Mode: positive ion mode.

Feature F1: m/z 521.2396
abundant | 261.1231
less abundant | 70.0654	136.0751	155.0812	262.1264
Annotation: Composition C28H33N4O6+; not identified further. (p = 1.00). Observed at 115 s.
Peak assignments: 261.1231: C14H17N2O3+; 155.0812: C7H11N2O2+; 136.0751: C8H10NO+; 70.0654: C4H8N+

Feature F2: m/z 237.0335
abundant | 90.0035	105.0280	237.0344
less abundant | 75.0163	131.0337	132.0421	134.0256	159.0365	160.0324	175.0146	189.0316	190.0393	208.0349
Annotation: Unknown. Observed at 419 s.

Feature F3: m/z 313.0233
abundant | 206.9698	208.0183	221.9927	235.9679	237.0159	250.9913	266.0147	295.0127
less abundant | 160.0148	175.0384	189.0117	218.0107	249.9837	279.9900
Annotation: No confident match or formula. Observed at 477 s.

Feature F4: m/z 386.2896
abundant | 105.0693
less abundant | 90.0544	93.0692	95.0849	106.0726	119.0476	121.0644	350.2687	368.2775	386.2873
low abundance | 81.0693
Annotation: Likely formula C21H39NO5 ([M+H]+, ion C21H40NO5+). (p = 0.93). Observed at 541 s.
Peak assignments: 386.2873: C21H40NO5+ precursor; 368.2775: C21H38NO4+ (H2O lost); 350.2687: C21H36NO3+ (2 H2O lost); 121.0644: C8H9O+; 105.0693: C8H9+; 95.0849: C7H11+; 93.0692: C7H9+; 90.0544: C3H8NO2+

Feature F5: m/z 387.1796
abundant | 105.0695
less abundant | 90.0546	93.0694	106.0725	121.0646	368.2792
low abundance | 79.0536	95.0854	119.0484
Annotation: Likely formula C22H26O6 ([M+H]+, ion C22H27O6+). (p = 0.90). Observed at 559 s.
Peak assignments: 121.0646: C8H9O+; 105.0695: C8H9+; 95.0854: C7H11+; 93.0694: C7H9+
Candidates for C22H26O6 [M+H]+, with the chance of each: Cc1ccc(C2OC3COC(c4ccc(C)cc4)OC3C(C(O)CO)O2)cc1, p=0.51; Cc1ccc(C2OCC(C3OC(c4ccc(C)cc4)OC3C(O)CO)O2)cc1, p=0.05; Cc1ccc(C2OCC(C(O)C(O)C3COC(c4ccc(C)cc4)O3)O2)cc1, p=0.04; something else, p=0.40

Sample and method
Organism or sample type: Burkholderia cenocepacia
Instrument: impact II
Preparation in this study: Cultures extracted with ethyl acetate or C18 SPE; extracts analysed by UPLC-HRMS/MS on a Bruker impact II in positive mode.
Strain: J2315
Extract: ethyl acetate
Genotype: wild type
Medium: M9 minimal medium
Method: positive mode, impact II
Data set: 04142022 B.cenocepacia pigment specific metabolism
